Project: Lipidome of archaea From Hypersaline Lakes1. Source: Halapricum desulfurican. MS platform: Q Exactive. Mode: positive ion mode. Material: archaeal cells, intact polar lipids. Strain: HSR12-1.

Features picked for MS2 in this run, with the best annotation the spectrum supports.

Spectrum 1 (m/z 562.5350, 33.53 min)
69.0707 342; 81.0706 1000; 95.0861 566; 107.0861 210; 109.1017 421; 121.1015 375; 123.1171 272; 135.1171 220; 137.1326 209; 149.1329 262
Composition C40H68N+; not identified further.
Peak assignments: 69.0707 C5H9+; 81.0706 C6H9+; 95.0861 C7H11+; 107.0861 C8H11+; 109.1017 C8H13+; 121.1015 C9H13+; 123.1171 C9H15+; 135.1171 C10H15+; 137.1326 C10H17+; 149.1329 C11H17+

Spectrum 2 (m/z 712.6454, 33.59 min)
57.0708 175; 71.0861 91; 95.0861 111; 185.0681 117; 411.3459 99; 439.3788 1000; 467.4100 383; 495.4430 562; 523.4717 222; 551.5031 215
Level 3: TG 40:0 | C43H82O6 | [M+NH4]+.
Peak assignments: 57.0708 C4H9+; 71.0861 C5H11+; 95.0861 C7H11+; 495.4430 C31H59O4+

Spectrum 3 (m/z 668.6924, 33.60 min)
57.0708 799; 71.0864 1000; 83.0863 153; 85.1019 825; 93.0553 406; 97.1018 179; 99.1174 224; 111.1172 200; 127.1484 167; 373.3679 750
Ion C43H90NO3+, likely [M+NH4]+ of C43H86O3; structure open.
Peak assignments: 57.0708 C4H9+; 71.0864 C5H11+; 83.0863 C6H11+; 85.1019 C6H13+; 93.0553 C3H9O3+; 97.1018 C7H13+; 99.1174 C7H15+; 111.1172 C8H15+; 127.1484 C9H19+

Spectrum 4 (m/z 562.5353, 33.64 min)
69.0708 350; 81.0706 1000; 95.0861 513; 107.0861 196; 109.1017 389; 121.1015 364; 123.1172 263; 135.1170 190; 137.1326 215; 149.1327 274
Composition C40H68N+; not identified further.
Peak assignments: 69.0708 C5H9+; 81.0706 C6H9+; 95.0861 C7H11+; 107.0861 C8H11+; 109.1017 C8H13+; 121.1015 C9H13+; 123.1172 C9H15+; 135.1170 C10H15+; 137.1326 C10H17+; 149.1327 C11H17+

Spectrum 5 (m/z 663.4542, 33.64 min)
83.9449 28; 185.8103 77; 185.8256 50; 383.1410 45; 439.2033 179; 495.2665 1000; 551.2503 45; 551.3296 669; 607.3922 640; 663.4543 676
[M+H]+ of Tris(2,4-di-tert-butylphenyl)phosphate (C42H63O4P); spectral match. CC(C)(C)c1ccc(OP(=O)(Oc2ccc(C(C)(C)C)cc2C(C)(C)C)Oc2ccc(C(C)(C)C)cc2C(C)(C)C)c(C(C)(C)C)c1.
Peak assignments: 551.3296 C34H48O4P+; 607.3922 C38H56O4P+; 663.4543 C42H64O4P+ (precursor)

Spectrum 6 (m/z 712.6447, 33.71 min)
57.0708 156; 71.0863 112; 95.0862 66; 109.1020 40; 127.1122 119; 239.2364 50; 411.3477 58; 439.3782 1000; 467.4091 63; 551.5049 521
[M+NH4]+ of TG 40:0, C43H82O6 (rule-based lipid annotation).
Peak assignments: 57.0708 C4H9+; 71.0863 C5H11+; 95.0862 C7H11+; 127.1122 C8H15O+; 411.3477 C25H47O4+; 551.5049 C35H67O4+

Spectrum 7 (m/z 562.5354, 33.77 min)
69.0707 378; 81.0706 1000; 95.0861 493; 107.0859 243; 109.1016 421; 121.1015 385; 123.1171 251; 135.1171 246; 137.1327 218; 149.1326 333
Composition C40H68N+; not identified further.
Peak assignments: 69.0707 C5H9+; 81.0706 C6H9+; 95.0861 C7H11+; 107.0859 C8H11+; 109.1016 C8H13+; 121.1015 C9H13+; 123.1171 C9H15+; 135.1171 C10H15+; 137.1327 C10H17+; 149.1326 C11H17+

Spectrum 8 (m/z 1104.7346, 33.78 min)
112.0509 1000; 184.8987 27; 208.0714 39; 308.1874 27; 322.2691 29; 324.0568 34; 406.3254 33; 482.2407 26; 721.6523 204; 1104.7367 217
No annotation.

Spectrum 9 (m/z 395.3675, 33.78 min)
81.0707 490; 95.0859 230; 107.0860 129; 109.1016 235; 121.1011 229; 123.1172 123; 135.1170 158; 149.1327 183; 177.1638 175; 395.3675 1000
Composition C29H47+; not identified further.
Peak assignments: 81.0707 C6H9+; 95.0859 C7H11+; 107.0860 C8H11+; 109.1016 C8H13+; 121.1011 C9H13+; 123.1172 C9H15+; 135.1170 C10H15+; 149.1327 C11H17+; 177.1638 C13H21+; 395.3675 C29H47+ (precursor)

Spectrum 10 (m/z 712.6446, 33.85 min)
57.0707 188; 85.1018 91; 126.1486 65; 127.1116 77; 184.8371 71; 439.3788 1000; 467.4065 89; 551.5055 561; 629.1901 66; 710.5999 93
Level 3: TG 40:0 | C43H82O6 | [M+NH4]+.
Peak assignments: 57.0707 C4H9+; 85.1018 C6H13+; 127.1116 C8H15O+; 551.5055 C35H67O4+

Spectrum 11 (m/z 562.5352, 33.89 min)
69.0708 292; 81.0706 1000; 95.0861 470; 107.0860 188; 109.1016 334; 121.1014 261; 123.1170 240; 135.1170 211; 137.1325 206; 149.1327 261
Composition C40H68N+; not identified further.
Peak assignments: 69.0708 C5H9+; 81.0706 C6H9+; 95.0861 C7H11+; 107.0860 C8H11+; 109.1016 C8H13+; 121.1014 C9H13+; 123.1170 C9H15+; 135.1170 C10H15+; 137.1325 C10H17+; 149.1327 C11H17+

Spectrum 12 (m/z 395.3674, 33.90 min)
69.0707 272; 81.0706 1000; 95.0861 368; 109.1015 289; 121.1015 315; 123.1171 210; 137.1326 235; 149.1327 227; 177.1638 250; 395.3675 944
Composition C29H47+; not identified further.
Peak assignments: 69.0707 C5H9+; 81.0706 C6H9+; 95.0861 C7H11+; 109.1015 C8H13+; 121.1015 C9H13+; 123.1171 C9H15+; 137.1326 C10H17+; 149.1327 C11H17+; 177.1638 C13H21+; 395.3675 C29H47+ (precursor)

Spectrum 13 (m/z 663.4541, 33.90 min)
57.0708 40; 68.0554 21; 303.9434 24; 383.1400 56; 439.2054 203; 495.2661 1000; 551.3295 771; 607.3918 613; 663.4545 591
Neutral formula C42H63O4P ([M+H]+); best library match Tris(2,4-di-tert-butylphenyl)phosphate, SMILES CC(C)(C)c1ccc(OP(=O)(Oc2ccc(C(C)(C)C)cc2C(C)(C)C)Oc2ccc(C(C)(C)C)cc2C(C)(C)C)c(C(C)(C)C)c1.
Peak assignments: 439.2054 C26H32O4P+; 551.3295 C34H48O4P+; 663.4545 C42H64O4P+ (precursor)

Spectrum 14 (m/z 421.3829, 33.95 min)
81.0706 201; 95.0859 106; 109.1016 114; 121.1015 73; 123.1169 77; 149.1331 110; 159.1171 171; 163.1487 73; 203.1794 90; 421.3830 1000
Composition C31H49+; not identified further.
Peak assignments: 81.0706 C6H9+; 95.0859 C7H11+; 109.1016 C8H13+; 121.1015 C9H13+; 123.1169 C9H15+; 149.1331 C11H17+; 159.1171 C12H15+; 163.1487 C12H19+; 421.3830 C31H49+ (precursor)

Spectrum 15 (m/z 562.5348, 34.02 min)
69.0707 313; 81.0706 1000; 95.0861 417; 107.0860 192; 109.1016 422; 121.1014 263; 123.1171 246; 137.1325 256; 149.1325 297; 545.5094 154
Composition C40H68N+; not identified further.
Peak assignments: 69.0707 C5H9+; 81.0706 C6H9+; 95.0861 C7H11+; 107.0860 C8H11+; 109.1016 C8H13+; 121.1014 C9H13+; 123.1171 C9H15+; 137.1325 C10H17+; 149.1325 C11H17+; 545.5094 C40H65+

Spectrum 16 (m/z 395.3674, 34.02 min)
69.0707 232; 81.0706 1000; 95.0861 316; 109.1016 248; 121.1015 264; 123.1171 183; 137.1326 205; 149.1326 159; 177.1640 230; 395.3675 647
Composition C29H47+; not identified further.
Peak assignments: 69.0707 C5H9+; 81.0706 C6H9+; 95.0861 C7H11+; 109.1016 C8H13+; 121.1015 C9H13+; 123.1171 C9H15+; 137.1326 C10H17+; 149.1326 C11H17+; 177.1640 C13H21+; 395.3675 C29H47+ (precursor)

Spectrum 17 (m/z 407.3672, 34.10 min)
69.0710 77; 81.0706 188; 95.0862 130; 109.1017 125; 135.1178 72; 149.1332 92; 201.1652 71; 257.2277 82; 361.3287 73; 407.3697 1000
Composition C30H47+; not identified further.
Peak assignments: 69.0710 C5H9+; 81.0706 C6H9+; 95.0862 C7H11+; 109.1017 C8H13+; 135.1178 C10H15+; 149.1332 C11H17+; 201.1652 C15H21+; 257.2277 C19H29+; 407.3697 C30H47+ (precursor)

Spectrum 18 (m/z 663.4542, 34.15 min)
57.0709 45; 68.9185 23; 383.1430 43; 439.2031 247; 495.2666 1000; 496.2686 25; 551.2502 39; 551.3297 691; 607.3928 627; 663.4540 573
Neutral formula C42H63O4P ([M+H]+); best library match Tris(2,4-di-tert-butylphenyl)phosphate, SMILES CC(C)(C)c1ccc(OP(=O)(Oc2ccc(C(C)(C)C)cc2C(C)(C)C)Oc2ccc(C(C)(C)C)cc2C(C)(C)C)c(C(C)(C)C)c1.
Peak assignments: 383.1430 C22H24O4P+; 551.3297 C34H48O4P+; 607.3928 C38H56O4P+; 663.4540 C42H64O4P+ (precursor)

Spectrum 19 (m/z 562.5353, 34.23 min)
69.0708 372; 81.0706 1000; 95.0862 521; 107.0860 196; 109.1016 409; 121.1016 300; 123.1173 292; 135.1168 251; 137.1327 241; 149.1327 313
Composition C40H68N+; not identified further.
Peak assignments: 69.0708 C5H9+; 81.0706 C6H9+; 95.0862 C7H11+; 107.0860 C8H11+; 109.1016 C8H13+; 121.1016 C9H13+; 123.1173 C9H15+; 135.1168 C10H15+; 137.1327 C10H17+; 149.1327 C11H17+

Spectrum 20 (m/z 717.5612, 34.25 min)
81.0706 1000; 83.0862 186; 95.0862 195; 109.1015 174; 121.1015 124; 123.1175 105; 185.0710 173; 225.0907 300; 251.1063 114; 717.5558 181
Composition C51H73O2+; not identified further. Likely class: Prenol lipids.
Peak assignments: 81.0706 C6H9+; 83.0862 C6H11+; 95.0862 C7H11+; 109.1015 C8H13+; 121.1015 C9H13+; 123.1175 C9H15+; 717.5558 C51H73O2+ (precursor)

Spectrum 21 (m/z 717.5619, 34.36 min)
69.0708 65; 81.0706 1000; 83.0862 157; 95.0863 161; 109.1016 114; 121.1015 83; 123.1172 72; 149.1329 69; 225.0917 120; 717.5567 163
Composition C51H73O2+; not identified further.
Peak assignments: 69.0708 C5H9+; 81.0706 C6H9+; 83.0862 C6H11+; 95.0863 C7H11+; 109.1016 C8H13+; 121.1015 C9H13+; 123.1172 C9H15+; 149.1329 C11H17+; 225.0917 C15H13O2+; 717.5567 C51H73O2+ (precursor)

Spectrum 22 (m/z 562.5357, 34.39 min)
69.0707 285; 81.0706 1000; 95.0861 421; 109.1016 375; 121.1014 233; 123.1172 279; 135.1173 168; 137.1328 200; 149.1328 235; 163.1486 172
Composition C40H68N+; not identified further.
Peak assignments: 69.0707 C5H9+; 81.0706 C6H9+; 95.0861 C7H11+; 109.1016 C8H13+; 121.1014 C9H13+; 123.1172 C9H15+; 135.1173 C10H15+; 137.1328 C10H17+; 149.1328 C11H17+; 163.1486 C12H19+

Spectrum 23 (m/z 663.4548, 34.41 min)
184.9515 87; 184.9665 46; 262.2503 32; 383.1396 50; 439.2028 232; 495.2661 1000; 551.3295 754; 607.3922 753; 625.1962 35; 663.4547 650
Level 2: Tris(2,4-di-tert-butylphenyl)phosphate | C42H63O4P | [M+H]+ | c1(C(C)(C)C)cc(C(C)(C)C)ccc1OP(=O)(Oc1ccc(C(C)(C)C)cc1C(C)(C)C)Oc1ccc(C(C)(C)C)cc1C(C)(C)C.
Peak assignments: 551.3295 C34H48O4P+; 607.3922 C38H56O4P+; 663.4547 C42H64O4P+ (precursor)

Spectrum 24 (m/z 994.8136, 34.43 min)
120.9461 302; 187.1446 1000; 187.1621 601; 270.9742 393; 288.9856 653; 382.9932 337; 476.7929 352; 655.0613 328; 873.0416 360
Not annotated.

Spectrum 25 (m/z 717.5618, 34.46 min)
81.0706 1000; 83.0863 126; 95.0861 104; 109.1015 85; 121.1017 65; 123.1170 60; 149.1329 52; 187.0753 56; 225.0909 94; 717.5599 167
Composition C51H73O2+; not identified further.
Peak assignments: 81.0706 C6H9+; 83.0863 C6H11+; 95.0861 C7H11+; 109.1015 C8H13+; 121.1017 C9H13+; 123.1170 C9H15+; 149.1329 C11H17+; 187.0753 C12H11O2+; 717.5599 C51H73O2+ (precursor)

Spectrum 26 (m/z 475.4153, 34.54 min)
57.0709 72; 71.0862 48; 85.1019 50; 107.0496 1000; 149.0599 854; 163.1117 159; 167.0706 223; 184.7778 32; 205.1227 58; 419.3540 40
Composition C31H55O3+; not identified further.
Peak assignments: 57.0709 C4H9+; 71.0862 C5H11+; 85.1019 C6H13+; 107.0496 C7H7O+; 149.0599 C9H9O2+; 163.1117 C11H15O+; 167.0706 C9H11O3+; 205.1227 C13H17O2+; 419.3540 C27H47O3+

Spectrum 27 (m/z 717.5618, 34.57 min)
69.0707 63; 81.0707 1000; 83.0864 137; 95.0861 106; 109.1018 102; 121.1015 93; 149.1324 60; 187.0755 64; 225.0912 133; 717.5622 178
Composition C51H73O2+; not identified further.
Peak assignments: 69.0707 C5H9+; 81.0707 C6H9+; 83.0864 C6H11+; 95.0861 C7H11+; 109.1018 C8H13+; 121.1015 C9H13+; 149.1324 C11H17+; 187.0755 C12H11O2+; 225.0912 C15H13O2+; 717.5622 C51H73O2+ (precursor)

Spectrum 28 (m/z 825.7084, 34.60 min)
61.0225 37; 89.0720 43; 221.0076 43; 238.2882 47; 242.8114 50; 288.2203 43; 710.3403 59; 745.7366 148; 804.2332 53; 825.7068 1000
No annotation.

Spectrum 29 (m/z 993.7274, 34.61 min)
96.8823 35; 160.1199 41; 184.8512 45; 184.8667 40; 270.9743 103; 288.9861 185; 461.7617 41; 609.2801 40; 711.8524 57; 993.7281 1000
No confident match or formula.

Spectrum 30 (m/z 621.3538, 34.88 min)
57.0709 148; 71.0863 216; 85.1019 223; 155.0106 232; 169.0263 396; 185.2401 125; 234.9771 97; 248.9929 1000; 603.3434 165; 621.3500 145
Ion C27H59O11P2+, likely [M+H]+ of C27H58O11P2; structure open.
Peak assignments: 57.0709 C4H9+; 71.0863 C5H11+; 85.1019 C6H13+; 155.0106 C3H8O5P+; 169.0263 C4H10O5P+; 234.9771 C3H9O8P2+; 248.9929 C4H11O8P2+; 603.3434 C27H57O10P2+; 621.3500 C27H59O11P2+ (precursor)

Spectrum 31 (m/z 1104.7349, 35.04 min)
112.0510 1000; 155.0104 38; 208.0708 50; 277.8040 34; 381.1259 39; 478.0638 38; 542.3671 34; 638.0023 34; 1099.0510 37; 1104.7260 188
Unknown.

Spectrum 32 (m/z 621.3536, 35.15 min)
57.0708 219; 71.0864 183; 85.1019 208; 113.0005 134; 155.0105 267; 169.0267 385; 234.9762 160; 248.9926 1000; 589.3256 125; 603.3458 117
Ion C27H59O11P2+, likely [M+H]+ of C27H58O11P2; structure open.
Peak assignments: 57.0708 C4H9+; 71.0864 C5H11+; 85.1019 C6H13+; 113.0005 CH6O4P+; 155.0105 C3H8O5P+; 169.0267 C4H10O5P+; 248.9926 C4H11O8P2+; 603.3458 C27H57O10P2+

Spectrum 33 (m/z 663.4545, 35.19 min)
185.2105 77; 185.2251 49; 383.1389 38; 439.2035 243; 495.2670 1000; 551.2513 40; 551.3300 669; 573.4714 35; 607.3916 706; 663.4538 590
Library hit: Tris(2,4-di-tert-butylphenyl)phosphate; C42H63O4P; [M+H]+; CC(C)(C)c1ccc(OP(=O)(Oc2ccc(C(C)(C)C)cc2C(C)(C)C)Oc2ccc(C(C)(C)C)cc2C(C)(C)C)c(C(C)(C)C)c1.
Peak assignments: 495.2670 C30H40O4P+; 551.3300 C34H48O4P+; 663.4538 C42H64O4P+ (precursor)

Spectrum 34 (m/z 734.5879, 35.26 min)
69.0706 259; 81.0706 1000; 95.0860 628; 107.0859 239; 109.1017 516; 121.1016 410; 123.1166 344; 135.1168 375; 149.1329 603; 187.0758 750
Ion C51H76NO2+, likely [M+NH4]+ of C51H72O2; structure open.
Structure candidates for C51H72O2 [M+NH4]+, most likely first: 0.29 MK-8, CC(C)=CCCC(C)=CCCC(C)=CCCC(C)=CCCC(C)=CCCC(C)=CCCC(C)=CCCC(C)=CCC1=C(C)C(=O)c2ccccc2C1=O; 0.07 CC(C)=CCCC(C)=CCCC(C)=CCCC(C)=CCCC(C)=CCCC(C)=CCCC(C)=CCCC(C)=CCC1=CC(=O)c2c(C)cccc2C1=O; 0.05 CCC(C)=CCCC(C)=CCCC(C)=CCCC(C)=CCCC(C)=CCCC(C)=CCCC(C)=CCCC(C)=CCC1=CC(=O)c2ccccc2C1=O; 0.59 something else
Peak assignments: 69.0706 C5H9+; 81.0706 C6H9+; 95.0860 C7H11+; 107.0859 C8H11+; 109.1017 C8H13+; 121.1016 C9H13+; 123.1166 C9H15+; 135.1168 C10H15+; 149.1329 C11H17+; 187.0758 C12H11O2+

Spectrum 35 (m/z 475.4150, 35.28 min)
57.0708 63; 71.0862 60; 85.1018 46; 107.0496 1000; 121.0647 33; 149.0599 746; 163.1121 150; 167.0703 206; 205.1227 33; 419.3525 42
Composition C31H55O3+; not identified further.
Peak assignments: 57.0708 C4H9+; 71.0862 C5H11+; 85.1018 C6H13+; 107.0496 C7H7O+; 149.0599 C9H9O2+; 163.1121 C11H15O+; 167.0703 C9H11O3+

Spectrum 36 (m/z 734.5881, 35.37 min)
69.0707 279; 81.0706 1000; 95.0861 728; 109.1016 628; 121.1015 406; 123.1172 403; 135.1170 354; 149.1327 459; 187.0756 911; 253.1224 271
Ion C51H76NO2+, likely [M+NH4]+ of C51H72O2; structure open. Likely class: Prenol lipids.
Structure candidates for C51H72O2 [M+NH4]+, most likely first: 0.29 MK-8, CC(C)=CCCC(C)=CCCC(C)=CCCC(C)=CCCC(C)=CCCC(C)=CCCC(C)=CCCC(C)=CCC1=C(C)C(=O)c2ccccc2C1=O; 0.07 CC(C)=CCCC(C)=CCCC(C)=CCCC(C)=CCCC(C)=CCCC(C)=CCCC(C)=CCCC(C)=CCC1=CC(=O)c2c(C)cccc2C1=O; 0.05 CCC(C)=CCCC(C)=CCCC(C)=CCCC(C)=CCCC(C)=CCCC(C)=CCCC(C)=CCCC(C)=CCC1=CC(=O)c2ccccc2C1=O; 0.59 something else
Peak assignments: 69.0707 C5H9+; 81.0706 C6H9+; 95.0861 C7H11+; 109.1016 C8H13+; 121.1015 C9H13+; 123.1172 C9H15+; 135.1170 C10H15+; 149.1327 C11H17+; 187.0756 C12H11O2+

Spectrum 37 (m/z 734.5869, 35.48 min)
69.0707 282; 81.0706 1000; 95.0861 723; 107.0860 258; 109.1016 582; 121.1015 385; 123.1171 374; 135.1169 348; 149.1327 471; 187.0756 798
Ion C51H76NO2+, likely [M+NH4]+ of C51H72O2; structure open.
Structure candidates for C51H72O2 [M+NH4]+, most likely first: 0.29 MK-8, CC(C)=CCCC(C)=CCCC(C)=CCCC(C)=CCCC(C)=CCCC(C)=CCCC(C)=CCCC(C)=CCC1=C(C)C(=O)c2ccccc2C1=O; 0.07 CC(C)=CCCC(C)=CCCC(C)=CCCC(C)=CCCC(C)=CCCC(C)=CCCC(C)=CCCC(C)=CCC1=CC(=O)c2c(C)cccc2C1=O; 0.05 CCC(C)=CCCC(C)=CCCC(C)=CCCC(C)=CCCC(C)=CCCC(C)=CCCC(C)=CCCC(C)=CCC1=CC(=O)c2ccccc2C1=O; 0.59 something else
Peak assignments: 69.0707 C5H9+; 81.0706 C6H9+; 95.0861 C7H11+; 107.0860 C8H11+; 109.1016 C8H13+; 121.1015 C9H13+; 123.1171 C9H15+; 135.1169 C10H15+; 149.1327 C11H17+; 187.0756 C12H11O2+

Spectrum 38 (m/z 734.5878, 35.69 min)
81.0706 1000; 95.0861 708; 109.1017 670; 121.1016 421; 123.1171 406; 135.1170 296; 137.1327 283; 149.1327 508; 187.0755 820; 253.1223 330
Ion C51H76NO2+, likely [M+NH4]+ of C51H72O2; structure open.
Structure candidates for C51H72O2 [M+NH4]+, most likely first: 0.29 MK-8, CC(C)=CCCC(C)=CCCC(C)=CCCC(C)=CCCC(C)=CCCC(C)=CCCC(C)=CCCC(C)=CCC1=C(C)C(=O)c2ccccc2C1=O; 0.07 CC(C)=CCCC(C)=CCCC(C)=CCCC(C)=CCCC(C)=CCCC(C)=CCCC(C)=CCCC(C)=CCC1=CC(=O)c2c(C)cccc2C1=O; 0.05 CCC(C)=CCCC(C)=CCCC(C)=CCCC(C)=CCCC(C)=CCCC(C)=CCCC(C)=CCCC(C)=CCC1=CC(=O)c2ccccc2C1=O; 0.59 something else
Peak assignments: 81.0706 C6H9+; 95.0861 C7H11+; 109.1017 C8H13+; 121.1016 C9H13+; 123.1171 C9H15+; 135.1170 C10H15+; 137.1327 C10H17+; 149.1327 C11H17+; 187.0755 C12H11O2+
